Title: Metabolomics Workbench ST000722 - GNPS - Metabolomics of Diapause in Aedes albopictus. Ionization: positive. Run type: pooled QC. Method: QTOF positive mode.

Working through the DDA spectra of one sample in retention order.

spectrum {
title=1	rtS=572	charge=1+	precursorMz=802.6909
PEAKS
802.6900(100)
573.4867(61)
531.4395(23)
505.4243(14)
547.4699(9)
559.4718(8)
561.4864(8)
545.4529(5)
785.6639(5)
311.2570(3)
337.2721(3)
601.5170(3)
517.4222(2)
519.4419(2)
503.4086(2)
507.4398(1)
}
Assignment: Lipid: TG 47:4 (C50H88O6, [M+NH4]+). Sum composition; the individual chains are not resolved.
Peak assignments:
802.6900 C50H92NO6+ (precursor)
785.6639 C50H89O6+ loss of NH3
601.5170 C39H69O4+
573.4867 C37H65O4+
561.4864 C36H65O4+
559.4718 C36H63O4+
547.4699 C35H63O4+
545.4529 C35H61O4+
531.4395 C34H59O4+
505.4243 C32H57O4+
337.2721 C21H37O3+
311.2570 C19H35O3+

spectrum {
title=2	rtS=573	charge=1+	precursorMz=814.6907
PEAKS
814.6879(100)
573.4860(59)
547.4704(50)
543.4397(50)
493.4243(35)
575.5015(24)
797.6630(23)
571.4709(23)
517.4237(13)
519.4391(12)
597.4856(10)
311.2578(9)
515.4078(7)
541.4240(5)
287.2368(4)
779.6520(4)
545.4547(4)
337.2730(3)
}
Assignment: triacylglycerol; TG 48:5; C51H88O6; [M+NH4]+. Only the total of carbons and double bonds is known.
Peak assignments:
814.6879 C51H92NO6+ (precursor)
797.6630 C51H89O6+ loss of NH3
779.6520 C51H87O5+ loss of H2O + NH3
597.4856 C39H65O4+
575.5015 C37H67O4+
573.4860 C37H65O4+
571.4709 C37H63O4+
547.4704 C35H63O4+
545.4547 C35H61O4+
543.4397 C35H59O4+
541.4240 C35H57O4+
519.4391 C33H59O4+
517.4237 C33H57O4+
515.4078 C33H55O4+
493.4243 C31H57O4+
337.2730 C21H37O3+
311.2578 C19H35O3+
287.2368 C20H31O+

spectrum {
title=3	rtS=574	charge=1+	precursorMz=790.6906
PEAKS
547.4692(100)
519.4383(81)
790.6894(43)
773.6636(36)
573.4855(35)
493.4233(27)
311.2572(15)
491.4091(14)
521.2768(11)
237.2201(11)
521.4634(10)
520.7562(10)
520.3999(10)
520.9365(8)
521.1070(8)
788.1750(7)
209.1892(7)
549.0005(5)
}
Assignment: [M+NH4]+ of TG 46:3, C49H88O6 (rule-based lipid annotation).
Peak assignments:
790.6894 C49H92NO6+ (precursor)
773.6636 C49H89O6+ loss of NH3
573.4855 C37H65O4+
547.4692 C35H63O4+
520.3999 C31H54NO5+
519.4383 C33H59O4+
493.4233 C31H57O4+
491.4091 C31H55O4+
311.2572 C19H35O3+
237.2201 C16H29O+
209.1892 C14H25O+

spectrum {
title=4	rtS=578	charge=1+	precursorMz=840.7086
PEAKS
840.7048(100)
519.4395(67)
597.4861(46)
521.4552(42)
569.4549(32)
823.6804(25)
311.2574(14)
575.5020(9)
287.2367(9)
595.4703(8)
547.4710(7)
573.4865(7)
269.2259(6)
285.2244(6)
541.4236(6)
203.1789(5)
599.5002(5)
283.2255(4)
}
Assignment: Lipid: TG 50:6 (C53H90O6, [M+NH4]+). Only the total of carbons and double bonds is known.
Peak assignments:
840.7048 C53H94NO6+ (precursor)
823.6804 C53H91O6+ loss of NH3
599.5002 C39H67O4+
597.4861 C39H65O4+
595.4703 C39H63O4+
575.5020 C37H67O4+
573.4865 C37H65O4+
569.4549 C37H61O4+
547.4710 C35H63O4+
541.4236 C35H57O4+
521.4552 C33H61O4+
519.4395 C33H59O4+
311.2574 C19H35O3+
287.2367 C20H31O+
283.2255 C17H31O3+
269.2259 C20H29+
203.1789 C15H23+

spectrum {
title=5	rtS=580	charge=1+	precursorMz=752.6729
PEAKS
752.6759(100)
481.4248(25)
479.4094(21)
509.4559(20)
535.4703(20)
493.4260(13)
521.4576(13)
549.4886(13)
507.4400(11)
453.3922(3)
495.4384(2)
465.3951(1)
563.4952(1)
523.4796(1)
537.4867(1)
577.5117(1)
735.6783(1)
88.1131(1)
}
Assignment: Lipid: TG 43:1 (C46H86O6, [M+NH4]+). Sum composition; the individual chains are not resolved.
Peak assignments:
752.6759 C46H90NO6+ (precursor)
549.4886 C35H65O4+
535.4703 C34H63O4+
521.4576 C33H61O4+
509.4559 C32H61O4+
507.4400 C32H59O4+
495.4384 C31H59O4+
493.4260 C31H57O4+
481.4248 C30H57O4+
479.4094 C30H55O4+
465.3951 C29H53O4+
453.3922 C28H53O4+

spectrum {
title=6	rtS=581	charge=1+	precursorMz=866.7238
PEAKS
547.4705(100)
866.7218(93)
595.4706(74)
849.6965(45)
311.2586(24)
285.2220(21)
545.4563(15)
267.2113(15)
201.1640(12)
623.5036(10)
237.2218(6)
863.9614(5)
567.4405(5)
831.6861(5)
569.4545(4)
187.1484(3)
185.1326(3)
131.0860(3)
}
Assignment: Lipid: TG 52:7 (C55H92O6, [M+NH4]+).
Peak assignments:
866.7218 C55H96NO6+ (precursor)
849.6965 C55H93O6+ loss of NH3
831.6861 C55H91O5+ loss of H2O + NH3
623.5036 C41H67O4+
595.4706 C39H63O4+
567.4405 C37H59O4+
547.4705 C35H63O4+
545.4563 C35H61O4+
311.2586 C19H35O3+
285.2220 C20H29O+
267.2113 C20H27+
237.2218 C16H29O+
201.1640 C15H21+

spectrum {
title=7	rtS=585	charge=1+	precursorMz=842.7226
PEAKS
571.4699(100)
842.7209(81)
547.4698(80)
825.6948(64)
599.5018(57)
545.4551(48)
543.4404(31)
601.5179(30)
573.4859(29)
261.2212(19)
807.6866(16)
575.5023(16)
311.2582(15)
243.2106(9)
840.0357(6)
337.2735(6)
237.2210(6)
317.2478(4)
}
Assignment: Level 3: TG 50:5 | C53H92O6 | [M+NH4]+. Sum composition; the individual chains are not resolved.
Peak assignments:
842.7209 C53H96NO6+ (precursor)
825.6948 C53H93O6+ loss of NH3
807.6866 C53H91O5+ loss of H2O + NH3
601.5179 C39H69O4+
599.5018 C39H67O4+
575.5023 C37H67O4+
573.4859 C37H65O4+
571.4699 C37H63O4+
547.4698 C35H63O4+
545.4551 C35H61O4+
543.4404 C35H59O4+
337.2735 C21H37O3+
317.2478 C21H33O2+
311.2582 C19H35O3+
261.2212 C18H29O+
243.2106 C18H27+
237.2210 C16H29O+

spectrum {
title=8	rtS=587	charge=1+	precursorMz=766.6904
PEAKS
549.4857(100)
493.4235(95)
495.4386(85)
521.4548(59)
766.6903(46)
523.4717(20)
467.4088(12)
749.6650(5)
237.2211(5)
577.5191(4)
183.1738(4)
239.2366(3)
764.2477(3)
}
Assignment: [M+NH4]+ of TG 44:1, C47H88O6 (rule-based lipid annotation).
Peak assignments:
766.6903 C47H92NO6+ (precursor)
749.6650 C47H89O6+ loss of NH3
577.5191 C37H69O4+ loss of C10H23NO2
549.4857 C35H65O4+
523.4717 C33H63O4+
521.4548 C33H61O4+
495.4386 C31H59O4+
493.4235 C31H57O4+
467.4088 C29H55O4+
237.2211 C16H29O+

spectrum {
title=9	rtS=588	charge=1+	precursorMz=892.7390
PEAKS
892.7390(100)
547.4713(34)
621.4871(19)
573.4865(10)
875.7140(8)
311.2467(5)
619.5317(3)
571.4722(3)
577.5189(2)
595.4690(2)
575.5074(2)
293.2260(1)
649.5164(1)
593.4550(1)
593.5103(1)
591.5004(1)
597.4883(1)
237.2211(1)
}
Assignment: [M+NH4]+ of TG 54:8, C57H94O6 (rule-based lipid annotation). Only the total of carbons and double bonds is known.
Peak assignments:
892.7390 C57H98NO6+ (precursor)
875.7140 C57H95O6+ loss of NH3
649.5164 C43H69O4+
621.4871 C41H65O4+
595.4690 C39H63O4+
593.5103 C37H69O5+
593.4550 C39H61O4+
577.5189 C37H69O4+
573.4865 C37H65O4+
571.4722 C37H63O4+
547.4713 C35H63O4+
293.2260 C22H29+

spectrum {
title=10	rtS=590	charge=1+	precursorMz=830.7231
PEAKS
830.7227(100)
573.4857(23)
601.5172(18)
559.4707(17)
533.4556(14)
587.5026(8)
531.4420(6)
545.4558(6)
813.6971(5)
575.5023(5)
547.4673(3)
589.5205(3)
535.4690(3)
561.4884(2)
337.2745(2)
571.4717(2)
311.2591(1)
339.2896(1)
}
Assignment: Lipid: TG 49:4 (C52H92O6, [M+NH4]+). Sum composition; the individual chains are not resolved.
Peak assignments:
830.7227 C52H96NO6+ (precursor)
813.6971 C52H93O6+ loss of NH3
601.5172 C39H69O4+
589.5205 C38H69O4+
587.5026 C38H67O4+
575.5023 C37H67O4+
573.4857 C37H65O4+
571.4717 C37H63O4+
561.4884 C36H65O4+
559.4707 C36H63O4+
545.4558 C35H61O4+
535.4690 C34H63O4+
533.4556 C34H61O4+
531.4420 C34H59O4+
339.2896 C21H39O3+
337.2745 C21H37O3+
311.2591 C19H35O3+

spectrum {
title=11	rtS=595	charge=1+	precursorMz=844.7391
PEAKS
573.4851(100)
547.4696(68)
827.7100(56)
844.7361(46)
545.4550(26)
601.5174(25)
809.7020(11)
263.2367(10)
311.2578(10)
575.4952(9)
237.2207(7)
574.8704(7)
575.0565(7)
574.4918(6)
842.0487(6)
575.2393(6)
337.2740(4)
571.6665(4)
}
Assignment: Level 3: TG 50:4 | C53H94O6 | [M+NH4]+.
Peak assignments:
844.7361 C53H98NO6+ (precursor)
827.7100 C53H95O6+ loss of NH3
809.7020 C53H93O5+ loss of H2O + NH3
601.5174 C39H69O4+
573.4851 C37H65O4+
547.4696 C35H63O4+
545.4550 C35H61O4+
311.2578 C19H35O3+
263.2367 C18H31O+
237.2207 C16H29O+

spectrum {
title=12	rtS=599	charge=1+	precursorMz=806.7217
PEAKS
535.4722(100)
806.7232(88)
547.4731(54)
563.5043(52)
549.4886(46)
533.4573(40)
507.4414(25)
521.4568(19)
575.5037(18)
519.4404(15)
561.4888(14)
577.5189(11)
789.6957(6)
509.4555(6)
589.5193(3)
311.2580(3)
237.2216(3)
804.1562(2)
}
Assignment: triacylglycerol; TG 47:2; C50H92O6; [M+NH4]+. Sum composition; the individual chains are not resolved.
Peak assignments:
806.7232 C50H96NO6+ (precursor)
789.6957 C50H93O6+ loss of NH3
577.5189 C37H69O4+
575.5037 C37H67O4+
563.5043 C36H67O4+
561.4888 C36H65O4+
549.4886 C35H65O4+
547.4731 C35H63O4+
535.4722 C34H63O4+
533.4573 C34H61O4+
521.4568 C33H61O4+
519.4404 C33H59O4+
509.4555 C32H61O4+
507.4414 C32H59O4+

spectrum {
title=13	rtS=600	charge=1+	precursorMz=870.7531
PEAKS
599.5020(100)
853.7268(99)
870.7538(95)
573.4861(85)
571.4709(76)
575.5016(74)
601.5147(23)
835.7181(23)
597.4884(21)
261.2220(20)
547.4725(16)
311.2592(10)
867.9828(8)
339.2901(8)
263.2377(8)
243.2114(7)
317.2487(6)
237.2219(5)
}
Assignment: triacylglycerol; TG 52:5; C55H96O6; [M+NH4]+. Only the total of carbons and double bonds is known.
Peak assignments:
870.7538 C55H100NO6+ (precursor)
853.7268 C55H97O6+ loss of NH3
835.7181 C55H95O5+ loss of H2O + NH3
599.5020 C39H67O4+
597.4884 C39H65O4+
575.5016 C37H67O4+
573.4861 C37H65O4+
571.4709 C37H63O4+
547.4725 C35H63O4+
339.2901 C21H39O3+
317.2487 C21H33O2+
311.2592 C19H35O3+
263.2377 C18H31O+
261.2220 C18H29O+
243.2114 C18H27+
237.2219 C16H29O+

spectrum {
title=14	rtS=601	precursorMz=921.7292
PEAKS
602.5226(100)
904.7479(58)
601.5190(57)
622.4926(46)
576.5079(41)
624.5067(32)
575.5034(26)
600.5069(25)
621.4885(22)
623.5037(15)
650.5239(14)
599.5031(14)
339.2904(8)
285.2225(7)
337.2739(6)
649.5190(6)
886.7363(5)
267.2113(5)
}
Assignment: Not annotated.

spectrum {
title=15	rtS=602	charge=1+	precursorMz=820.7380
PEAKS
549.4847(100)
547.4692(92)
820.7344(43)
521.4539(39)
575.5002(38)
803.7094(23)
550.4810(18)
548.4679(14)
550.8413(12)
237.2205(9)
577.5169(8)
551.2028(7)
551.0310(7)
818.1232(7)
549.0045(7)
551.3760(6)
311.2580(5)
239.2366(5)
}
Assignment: [M+NH4]+ of TG 48:2, C51H94O6 (rule-based lipid annotation).
Peak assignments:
820.7344 C51H98NO6+ (precursor)
803.7094 C51H95O6+ loss of NH3
577.5169 C37H69O4+
575.5002 C37H67O4+
550.4810 C34H64NO4+
549.4847 C35H65O4+
548.4679 C34H62NO4+
547.4692 C35H63O4+
521.4539 C33H61O4+
311.2580 C19H35O3+
239.2366 C16H31O+
237.2205 C16H29O+

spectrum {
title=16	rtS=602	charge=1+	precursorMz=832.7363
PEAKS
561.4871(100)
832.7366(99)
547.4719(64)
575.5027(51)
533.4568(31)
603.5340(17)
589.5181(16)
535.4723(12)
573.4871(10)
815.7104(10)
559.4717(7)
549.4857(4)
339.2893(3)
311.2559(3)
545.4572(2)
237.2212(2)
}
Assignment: Level 3: TG 49:3 | C52H94O6 | [M+NH4]+.
Peak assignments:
832.7366 C52H98NO6+ (precursor)
815.7104 C52H95O6+ loss of NH3
603.5340 C39H71O4+
589.5181 C38H69O4+
575.5027 C37H67O4+
573.4871 C37H65O4+
561.4871 C36H65O4+
559.4717 C36H63O4+
547.4719 C35H63O4+
535.4723 C34H63O4+
533.4568 C34H61O4+

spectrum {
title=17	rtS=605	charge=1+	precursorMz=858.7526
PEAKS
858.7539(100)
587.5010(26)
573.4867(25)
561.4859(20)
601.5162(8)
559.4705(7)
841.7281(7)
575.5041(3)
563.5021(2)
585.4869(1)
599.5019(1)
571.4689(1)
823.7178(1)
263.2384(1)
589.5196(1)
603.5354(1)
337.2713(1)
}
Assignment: [M+NH4]+ of TG 51:4, C54H96O6 (rule-based lipid annotation). Only the total of carbons and double bonds is known.
Peak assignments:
858.7539 C54H100NO6+ (precursor)
841.7281 C54H97O6+ loss of NH3
601.5162 C39H69O4+
599.5019 C39H67O4+
587.5010 C38H67O4+
585.4869 C38H65O4+
575.5041 C37H67O4+
573.4867 C37H65O4+
571.4689 C37H63O4+
563.5021 C36H67O4+
561.4859 C36H65O4+
559.4705 C36H63O4+

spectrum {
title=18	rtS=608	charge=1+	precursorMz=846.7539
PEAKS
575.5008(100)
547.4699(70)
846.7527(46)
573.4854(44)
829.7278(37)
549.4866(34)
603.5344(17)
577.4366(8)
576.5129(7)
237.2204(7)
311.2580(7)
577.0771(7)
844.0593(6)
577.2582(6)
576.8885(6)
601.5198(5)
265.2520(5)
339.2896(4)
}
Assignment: triacylglycerol; TG 50:3; C53H96O6; [M+NH4]+. Sum composition; the individual chains are not resolved.
Peak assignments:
846.7527 C53H100NO6+ (precursor)
829.7278 C53H97O6+ loss of NH3
603.5344 C39H71O4+
601.5198 C39H69O4+
575.5008 C37H67O4+
573.4854 C37H65O4+
549.4866 C35H65O4+
547.4699 C35H63O4+
311.2580 C19H35O3+
265.2520 C18H33O+
237.2204 C16H29O+

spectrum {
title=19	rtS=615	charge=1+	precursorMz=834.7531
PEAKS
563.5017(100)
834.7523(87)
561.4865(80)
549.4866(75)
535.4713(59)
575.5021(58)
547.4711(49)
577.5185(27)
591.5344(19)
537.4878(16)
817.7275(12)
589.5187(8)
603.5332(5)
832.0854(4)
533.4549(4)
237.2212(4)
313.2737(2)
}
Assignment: triacylglycerol; TG 49:2; C52H96O6; [M+NH4]+.
Peak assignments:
834.7523 C52H100NO6+ (precursor)
817.7275 C52H97O6+ loss of NH3
603.5332 C39H71O4+
591.5344 C38H71O4+
589.5187 C38H69O4+
577.5185 C37H69O4+
575.5021 C37H67O4+
563.5017 C36H67O4+
561.4865 C36H65O4+
549.4866 C35H65O4+
547.4711 C35H63O4+
537.4878 C34H65O4+
535.4713 C34H63O4+

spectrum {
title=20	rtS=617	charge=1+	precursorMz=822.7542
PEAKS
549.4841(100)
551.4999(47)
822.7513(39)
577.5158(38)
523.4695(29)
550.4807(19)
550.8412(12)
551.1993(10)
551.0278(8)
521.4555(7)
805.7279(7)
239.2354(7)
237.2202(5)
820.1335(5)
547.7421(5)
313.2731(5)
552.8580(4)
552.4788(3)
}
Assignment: Lipid: TG 48:1 (C51H96O6, [M+NH4]+). Only the total of carbons and double bonds is known.
Peak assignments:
822.7513 C51H100NO6+ (precursor)
805.7279 C51H97O6+ loss of NH3
577.5158 C37H69O4+
551.4999 C35H67O4+
550.4807 C34H64NO4+
549.4841 C35H65O4+
523.4695 C33H63O4+
521.4555 C33H61O4+
313.2731 C19H37O3+
239.2354 C16H31O+
237.2202 C16H29O+
